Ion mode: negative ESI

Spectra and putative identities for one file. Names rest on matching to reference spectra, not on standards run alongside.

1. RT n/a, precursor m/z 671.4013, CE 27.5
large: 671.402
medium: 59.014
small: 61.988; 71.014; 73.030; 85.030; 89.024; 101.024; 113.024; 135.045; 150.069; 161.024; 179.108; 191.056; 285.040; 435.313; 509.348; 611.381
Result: The ion is C35H59O12-. Estimated probability 0.93.
Peak assignments: 59.014: C2H3O2- | 71.014: C3H3O2- | 73.030: C3H5O2- | 85.030: C4H5O2- | 89.024: C3H5O3- | 101.024: C4H5O3- | 113.024: C5H5O3- | 135.045: C8H7O2- | 150.069: C9H10O2-• | 161.024: C9H5O3- | 179.108: C11H15O2- | 191.056: C7H11O6- | 435.313: C26H43O5- | 611.381: C33H55O10- | 671.402: C35H59O12- (precursor)

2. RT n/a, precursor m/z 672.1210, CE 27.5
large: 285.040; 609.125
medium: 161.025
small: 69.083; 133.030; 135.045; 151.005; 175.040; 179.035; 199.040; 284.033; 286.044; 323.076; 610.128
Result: Unknown.

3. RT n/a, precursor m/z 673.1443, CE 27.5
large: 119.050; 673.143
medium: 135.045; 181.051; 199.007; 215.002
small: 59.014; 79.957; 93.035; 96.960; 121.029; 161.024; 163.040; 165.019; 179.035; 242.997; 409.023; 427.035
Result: Ion C28H33O17S-, likely [M-H]- of C28H34O17S; structure open. Estimated probability 0.98.
Peak assignments: 59.014: C2H3O2- | 93.035: C6H5O- | 96.960: HO4S- | 119.050: C8H7O- | 121.029: C7H5O2- | 135.045: C8H7O2- | 161.024: C9H5O3- | 163.040: C9H7O3- | 165.019: C8H5O4- | 179.035: C9H7O4- | 181.051: C9H9O4- | 199.007: C8H7O4S- | 215.002: C8H7O5S- | 242.997: C9H7O6S- | 409.023: C17H13O10S- | 427.035: C17H15O11S- | 673.143: C28H33O17S- (precursor)

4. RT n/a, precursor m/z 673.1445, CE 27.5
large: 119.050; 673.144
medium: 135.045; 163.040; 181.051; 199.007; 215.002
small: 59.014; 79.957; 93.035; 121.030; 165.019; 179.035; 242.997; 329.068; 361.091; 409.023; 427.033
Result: Ion C28H33O17S-, likely [M-H]- of C28H34O17S; structure open. Estimated probability 0.98.
Peak assignments: 59.014: C2H3O2- | 93.035: C6H5O- | 119.050: C8H7O- | 121.030: C7H5O2- | 135.045: C8H7O2- | 163.040: C9H7O3- | 165.019: C8H5O4- | 179.035: C9H7O4- | 181.051: C9H9O4- | 199.007: C8H7O4S- | 215.002: C8H7O5S- | 242.997: C9H7O6S- | 409.023: C17H13O10S- | 673.144: C28H33O17S- (precursor)

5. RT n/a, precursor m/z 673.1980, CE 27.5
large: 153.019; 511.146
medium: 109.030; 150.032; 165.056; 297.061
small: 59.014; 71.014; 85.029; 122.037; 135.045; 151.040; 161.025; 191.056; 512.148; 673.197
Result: Ion C29H37O18-, likely [M-H]- of C29H38O18; structure open. Estimated probability 0.99.
Peak assignments: 109.030: C6H5O2- | 150.032: C8H6O3-• | 151.040: C8H7O3- | 153.019: C7H5O4- | 165.056: C9H9O3- | 191.056: C7H11O6- | 297.061: C13H13O8- | 511.146: C23H27O13- | 673.197: C29H37O18- (precursor)

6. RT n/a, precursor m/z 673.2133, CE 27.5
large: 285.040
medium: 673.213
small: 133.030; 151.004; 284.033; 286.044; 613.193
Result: Ion C33H37O15-, likely [M-H]- of C33H38O15; structure open. Class: Flavonoids. Estimated probability 0.93.
Peak assignments: 133.030: C8H5O2- | 285.040: C15H9O6- | 673.213: C33H37O15- (precursor)

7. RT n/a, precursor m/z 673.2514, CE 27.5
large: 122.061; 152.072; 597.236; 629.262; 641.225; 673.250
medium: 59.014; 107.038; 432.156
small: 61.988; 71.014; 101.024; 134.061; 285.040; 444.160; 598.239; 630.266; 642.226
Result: The ion is C35H37N4O10-. Class: Tetrapyrroles and derivatives. Estimated probability 0.99.
Peak assignments: 59.014: C2H3O2- | 71.014: C3H3O2- | 101.024: C4H5O3- | 107.038: C6H5NO-• | 122.061: C7H8NO- | 134.061: C8H8NO- | 152.072: C8H10NO2- | 432.156: C24H22N3O5- | 597.236: C33H33N4O7- | 629.262: C34H37N4O8- | 641.225: C34H33N4O9- | 673.250: C35H37N4O10- (precursor)

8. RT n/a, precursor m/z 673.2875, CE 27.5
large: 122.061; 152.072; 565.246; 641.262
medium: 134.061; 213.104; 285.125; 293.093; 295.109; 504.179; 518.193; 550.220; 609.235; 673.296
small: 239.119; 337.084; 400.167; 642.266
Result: Ion C36H41N4O9-, likely [M-H]- of C36H42N4O9; structure open. Class: Tetrapyrroles and derivatives. Estimated probability 1.00.
Peak assignments: 122.061: C7H8NO- | 134.061: C8H8NO- | 152.072: C8H10NO2- | 213.104: C13H13N2O- | 239.119: C15H15N2O- | 285.125: C16H17N2O3- | 293.093: C17H13N2O3- | 295.109: C17H15N2O3- | 337.084: C18H13N2O5- | 400.167: C24H22N3O3- | 504.179: C27H26N3O7- | 518.193: C28H28N3O7- | 550.220: C29H32N3O8- | 641.262: C35H37N4O8- | 673.296: C36H41N4O9- (precursor)

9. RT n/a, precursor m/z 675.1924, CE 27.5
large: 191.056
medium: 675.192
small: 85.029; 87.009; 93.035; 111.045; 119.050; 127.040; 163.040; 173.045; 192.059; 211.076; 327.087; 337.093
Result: Ion C32H35O16-, likely [M-H]- of C32H36O16; structure open. Estimated probability 0.98.
Structure candidates for C32H36O16 [M-H]-, most likely first: 15% O=C(OC1CC(O)(C(=O)O)CC(O)C1O)C1C(c2ccc(O)cc2)C(C(=O)OC2CC(O)(C(=O)O)CC(O)C2O)C1c1ccc(O)cc1 (in silico) | 85% something else
Peak assignments: 85.029: C4H5O2- | 87.009: C3H3O3- | 93.035: C6H5O- | 173.045: C7H9O5- | 191.056: C7H11O6- | 675.192: C32H35O16- (precursor)

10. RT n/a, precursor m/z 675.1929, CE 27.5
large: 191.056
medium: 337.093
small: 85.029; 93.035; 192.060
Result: The ion is C32H35O16-. Estimated probability 0.99.
Peak assignments: 85.029: C4H5O2- | 191.056: C7H11O6- | 337.093: C16H17O8-

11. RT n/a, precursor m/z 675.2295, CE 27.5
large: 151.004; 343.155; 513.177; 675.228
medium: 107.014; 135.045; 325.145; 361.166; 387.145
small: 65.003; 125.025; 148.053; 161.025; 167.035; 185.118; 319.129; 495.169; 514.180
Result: Ion C33H39O15-, likely [M-H]- of C33H40O15; structure open. Estimated probability 0.98.
Peak assignments: 65.003: C4HO- | 125.025: C6H5O3- | 135.045: C8H7O2- | 148.053: C9H8O2-• | 161.025: C9H5O3- | 167.035: C8H7O4- | 185.118: C10H17O3- | 325.145: C20H21O4- | 343.155: C20H23O5- | 361.166: C20H25O6- | 387.145: C21H23O7- | 513.177: C27H29O10- | 675.228: C33H39O15- (precursor)

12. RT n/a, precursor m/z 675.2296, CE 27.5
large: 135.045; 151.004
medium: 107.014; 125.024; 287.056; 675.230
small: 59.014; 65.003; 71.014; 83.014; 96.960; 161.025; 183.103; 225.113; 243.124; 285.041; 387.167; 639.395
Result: Best formula C33H40O15 as [M-H]-; not identified further.
Peak assignments: 59.014: C2H3O2- | 65.003: C4HO- | 83.014: C4H3O2- | 125.024: C6H5O3- | 135.045: C8H7O2- | 161.025: C9H5O3- | 183.103: C10H15O3- | 225.113: C12H17O4- | 243.124: C12H19O5- | 285.041: C15H9O6- | 287.056: C15H11O6- | 387.167: C18H27O9- | 675.230: C33H39O15- (precursor)

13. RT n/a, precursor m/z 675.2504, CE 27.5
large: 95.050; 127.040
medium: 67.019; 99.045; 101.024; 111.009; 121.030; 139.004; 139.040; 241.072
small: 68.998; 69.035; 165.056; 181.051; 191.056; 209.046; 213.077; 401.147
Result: Ion formula probably C30H43O17-. Estimated probability 0.60.
Peak assignments: 67.019: C4H3O- | 68.998: C3HO2- | 69.035: C4H5O- | 95.050: C6H7O- | 99.045: C5H7O2- | 101.024: C4H5O3- | 111.009: C5H3O3- | 121.030: C7H5O2- | 127.040: C6H7O3- | 139.040: C7H7O3- | 165.056: C9H9O3- | 181.051: C9H9O4- | 191.056: C7H11O6- | 209.046: C10H9O5- | 213.077: C10H13O5- | 241.072: C11H13O6- | 401.147: C18H25O10-

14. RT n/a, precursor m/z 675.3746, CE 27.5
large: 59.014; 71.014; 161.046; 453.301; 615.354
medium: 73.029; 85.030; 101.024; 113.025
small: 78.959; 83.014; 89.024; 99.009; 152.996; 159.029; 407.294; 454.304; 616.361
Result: Ion C37H55O11-, likely [M+CH3COO]- of C35H52O9; structure open. Estimated probability 0.91.
Peak assignments: 59.014: C2H3O2- | 71.014: C3H3O2- | 73.029: C3H5O2- | 83.014: C4H3O2- | 85.030: C4H5O2- | 89.024: C3H5O3- | 99.009: C4H3O3- | 101.024: C4H5O3- | 113.025: C5H5O3- | 159.029: C6H7O5- | 161.046: C6H9O5- | 453.301: C29H41O4- | 615.354: C35H51O9- | 616.361: C35H52O9-•

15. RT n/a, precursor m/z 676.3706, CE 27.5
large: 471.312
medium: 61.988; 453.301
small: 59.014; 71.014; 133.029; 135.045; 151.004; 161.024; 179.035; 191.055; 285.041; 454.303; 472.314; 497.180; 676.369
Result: No confident match or formula.

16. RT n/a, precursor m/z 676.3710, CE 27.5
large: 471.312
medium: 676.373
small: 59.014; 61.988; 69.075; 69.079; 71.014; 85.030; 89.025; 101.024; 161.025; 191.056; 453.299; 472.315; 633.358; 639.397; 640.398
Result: Unknown.

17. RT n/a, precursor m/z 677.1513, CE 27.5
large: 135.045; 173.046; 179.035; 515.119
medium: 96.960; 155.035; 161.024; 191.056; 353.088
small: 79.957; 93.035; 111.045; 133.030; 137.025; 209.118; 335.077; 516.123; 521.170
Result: Level 3: C34H30O15 | [M-H]- | 3,4,5-tricaffeoylquinic acid or isomer | O=C(C=Cc1ccc(O)c(O)c1)OC1CC(O)(C(=O)O)CC(OC(=O)C=Cc2ccc(O)c(O)c2)C1OC(=O)C=Cc1ccc(O)c(O)c1. Belongs to Organooxygen compounds.
Peak assignments: 93.035: C6H5O- | 111.045: C6H7O2- | 133.030: C8H5O2- | 135.045: C8H7O2- | 137.025: C7H5O3- | 155.035: C7H7O4- | 161.024: C9H5O3- | 173.046: C7H9O5- | 179.035: C9H7O4- | 191.056: C7H11O6- | 335.077: C16H15O8- | 353.088: C16H17O9- | 515.119: C25H23O12-

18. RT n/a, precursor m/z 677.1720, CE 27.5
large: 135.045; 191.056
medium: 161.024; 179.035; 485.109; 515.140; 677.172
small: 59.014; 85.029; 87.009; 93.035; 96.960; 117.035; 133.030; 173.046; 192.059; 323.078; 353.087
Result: The ion is C31H33O17-. Class: Organooxygen compounds. Estimated probability 1.00.
Peak assignments: 85.029: C4H5O2- | 93.035: C6H5O- | 133.030: C8H5O2- | 135.045: C8H7O2- | 161.024: C9H5O3- | 173.046: C7H9O5- | 179.035: C9H7O4- | 191.056: C7H11O6- | 323.078: C15H15O8- | 485.109: C24H21O11- | 515.140: C22H27O14- | 677.172: C31H33O17- (precursor)

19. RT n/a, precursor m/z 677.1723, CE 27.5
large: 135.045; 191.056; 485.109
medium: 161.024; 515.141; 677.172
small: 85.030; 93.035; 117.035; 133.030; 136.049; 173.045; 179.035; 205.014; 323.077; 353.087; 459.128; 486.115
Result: The ion is C31H33O17-. Class: Organooxygen compounds. Estimated probability 1.00.
Peak assignments: 85.030: C4H5O2- | 117.035: C8H5O- | 133.030: C8H5O2- | 135.045: C8H7O2- | 161.024: C9H5O3- | 179.035: C9H7O4- | 191.056: C7H11O6- | 323.077: C15H15O8- | 485.109: C24H21O11- | 515.141: C22H27O14- | 677.172: C31H33O17- (precursor)

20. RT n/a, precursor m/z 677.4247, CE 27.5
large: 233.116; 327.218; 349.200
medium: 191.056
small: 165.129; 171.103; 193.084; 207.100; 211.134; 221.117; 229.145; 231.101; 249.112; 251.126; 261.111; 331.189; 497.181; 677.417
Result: [2M+Na-2H]- of FA 18:2;O3, C18H32O5; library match, given at the level the spectrum supports. Class: fatty acid.
Peak assignments: 165.129: C11H17O- | 171.103: C9H15O3- | 193.084: C9H14NaO3- | 207.100: C10H16NaO3- | 211.134: C12H19O3- | 221.117: C11H18NaO3- | 229.145: C12H21O4- | 231.101: C12H16NaO3- | 233.116: C12H18NaO3- | 251.126: C12H20NaO4- | 261.111: C13H18NaO4- | 327.218: C18H31O5- | 331.189: C18H28NaO4- | 349.200: C18H30NaO5-

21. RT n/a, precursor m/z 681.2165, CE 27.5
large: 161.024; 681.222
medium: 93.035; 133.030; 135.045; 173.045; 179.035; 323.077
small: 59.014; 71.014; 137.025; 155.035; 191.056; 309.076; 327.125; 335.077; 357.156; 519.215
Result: Ion C35H37O14-, likely [M-H]- of C35H38O14; structure open. Class: Lignan glycosides. Estimated probability 0.92.
Structure candidates for C35H38O14 [M-H]-, most likely first: 10% COc1cc(C2OCC3C(c4ccc(OC5OC(COC(=O)C=Cc6ccc(O)c(O)c6)C(O)C(O)C5O)c(OC)c4)OCC23)ccc1O | 90% something else
Peak assignments: 59.014: C2H3O2- | 71.014: C3H3O2- | 93.035: C6H5O- | 133.030: C8H5O2- | 135.045: C8H7O2- | 137.025: C7H5O3- | 155.035: C7H7O4- | 161.024: C9H5O3- | 173.045: C7H9O5- | 179.035: C9H7O4- | 191.056: C7H11O6- | 323.077: C15H15O8- | 327.125: C19H19O5- | 335.077: C16H15O8- | 357.156: C17H25O8- | 681.222: C35H37O14- (precursor)

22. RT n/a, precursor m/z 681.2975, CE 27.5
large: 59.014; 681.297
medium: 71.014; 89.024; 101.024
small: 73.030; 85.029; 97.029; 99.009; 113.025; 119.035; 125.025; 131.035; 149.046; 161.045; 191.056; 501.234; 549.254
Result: Ion C30H49O17-, likely [M-H]- of C30H50O17; structure open. Estimated probability 0.99.
Peak assignments: 59.014: C2H3O2- | 71.014: C3H3O2- | 73.030: C3H5O2- | 85.029: C4H5O2- | 89.024: C3H5O3- | 97.029: C5H5O2- | 99.009: C4H3O3- | 101.024: C4H5O3- | 113.025: C5H5O3- | 119.035: C4H7O4- | 125.025: C6H5O3- | 149.046: C5H9O5- | 191.056: C7H11O6- | 501.234: C24H37O11- | 681.297: C30H49O17- (precursor)

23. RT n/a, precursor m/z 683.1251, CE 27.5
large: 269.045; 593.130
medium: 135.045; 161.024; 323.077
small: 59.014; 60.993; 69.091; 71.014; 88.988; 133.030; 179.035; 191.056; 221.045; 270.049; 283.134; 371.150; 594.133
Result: Ion formula probably C32H27O17-. Estimated probability 0.67.
Peak assignments: 59.014: C2H3O2- | 71.014: C3H3O2- | 88.988: C2HO4- | 133.030: C8H5O2- | 135.045: C8H7O2- | 161.024: C9H5O3- | 179.035: C9H7O4- | 269.045: C15H9O5- | 323.077: C15H15O8- | 593.130: C30H25O13-

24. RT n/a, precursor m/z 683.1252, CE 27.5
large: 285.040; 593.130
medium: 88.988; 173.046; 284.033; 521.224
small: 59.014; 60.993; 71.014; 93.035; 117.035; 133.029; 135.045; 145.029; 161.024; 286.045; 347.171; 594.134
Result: Ion formula probably C32H27O17-. Estimated probability 0.81.
Peak assignments: 59.014: C2H3O2- | 60.993: CHO3- | 71.014: C3H3O2- | 88.988: C2HO4- | 93.035: C6H5O- | 117.035: C8H5O- | 133.029: C8H5O2- | 135.045: C8H7O2- | 145.029: C9H5O2- | 161.024: C9H5O3- | 173.046: C7H9O5- | 284.033: C15H8O6-• | 285.040: C15H9O6- | 593.130: C30H25O13-

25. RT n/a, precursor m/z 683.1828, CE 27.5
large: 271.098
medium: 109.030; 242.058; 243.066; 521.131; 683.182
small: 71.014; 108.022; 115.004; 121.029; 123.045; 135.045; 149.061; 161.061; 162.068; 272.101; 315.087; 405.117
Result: Ion C30H35O18-, likely [M-H]- of C30H36O18; structure open. Estimated probability 0.99.
Peak assignments: 71.014: C3H3O2- | 108.022: C6H4O2-• | 109.030: C6H5O2- | 115.004: C4H3O4- | 135.045: C8H7O2- | 149.061: C9H9O2- | 161.061: C10H9O2- | 242.058: C14H10O4-• | 243.066: C14H11O4- | 271.098: C16H15O4- | 315.087: C17H15O6- | 521.131: C24H25O13- | 683.182: C30H35O18- (precursor)

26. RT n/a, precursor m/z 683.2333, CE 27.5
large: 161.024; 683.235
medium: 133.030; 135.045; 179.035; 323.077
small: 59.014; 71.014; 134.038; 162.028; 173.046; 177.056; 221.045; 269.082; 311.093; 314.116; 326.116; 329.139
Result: Ion C35H39O14-, likely [M-H]- of C35H40O14; structure open. Class: Lignan glycosides. Estimated probability 0.97.
Peak assignments: 59.014: C2H3O2- | 71.014: C3H3O2- | 133.030: C8H5O2- | 135.045: C8H7O2- | 161.024: C9H5O3- | 177.056: C10H9O3- | 179.035: C9H7O4- | 311.093: C18H15O5- | 323.077: C15H15O8- | 329.139: C19H21O5- | 683.235: C35H39O14- (precursor)

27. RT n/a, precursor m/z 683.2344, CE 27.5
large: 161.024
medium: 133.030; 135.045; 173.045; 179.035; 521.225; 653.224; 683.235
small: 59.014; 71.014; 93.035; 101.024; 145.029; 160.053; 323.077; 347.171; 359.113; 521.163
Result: Ion C35H39O14-, likely [M-H]- of C35H40O14; structure open. Class: Lignan glycosides. Estimated probability 0.96.
Peak assignments: 59.014: C2H3O2- | 71.014: C3H3O2- | 93.035: C6H5O- | 101.024: C4H5O3- | 133.030: C8H5O2- | 135.045: C8H7O2- | 145.029: C9H5O2- | 161.024: C9H5O3- | 173.045: C7H9O5- | 179.035: C9H7O4- | 323.077: C15H15O8- | 347.171: C16H27O8- | 521.163: C32H25O7- | 653.224: C34H37O13- | 683.235: C35H39O14- (precursor)

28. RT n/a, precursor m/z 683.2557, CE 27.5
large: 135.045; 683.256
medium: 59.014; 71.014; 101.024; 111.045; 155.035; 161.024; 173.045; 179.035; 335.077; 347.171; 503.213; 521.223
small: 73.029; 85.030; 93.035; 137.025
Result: The ion is C32H43O16-. Estimated probability 1.00.
Peak assignments: 59.014: C2H3O2- | 71.014: C3H3O2- | 73.029: C3H5O2- | 85.030: C4H5O2- | 93.035: C6H5O- | 101.024: C4H5O3- | 111.045: C6H7O2- | 135.045: C8H7O2- | 137.025: C7H5O3- | 155.035: C7H7O4- | 161.024: C9H5O3- | 173.045: C7H9O5- | 179.035: C9H7O4- | 335.077: C16H15O8- | 347.171: C16H27O8- | 503.213: C23H35O12- | 683.256: C32H43O16- (precursor)

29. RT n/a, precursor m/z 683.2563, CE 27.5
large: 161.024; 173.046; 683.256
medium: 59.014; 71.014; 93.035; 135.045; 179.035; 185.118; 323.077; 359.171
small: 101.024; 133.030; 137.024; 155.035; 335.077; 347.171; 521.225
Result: The ion is C32H43O16-. Estimated probability 1.00.
Peak assignments: 59.014: C2H3O2- | 71.014: C3H3O2- | 93.035: C6H5O- | 101.024: C4H5O3- | 133.030: C8H5O2- | 135.045: C8H7O2- | 137.024: C7H5O3- | 155.035: C7H7O4- | 161.024: C9H5O3- | 173.046: C7H9O5- | 179.035: C9H7O4- | 185.118: C10H17O3- | 323.077: C15H15O8- | 335.077: C16H15O8- | 347.171: C16H27O8- | 359.171: C17H27O8- | 521.225: C23H37O13- | 683.256: C32H43O16- (precursor)
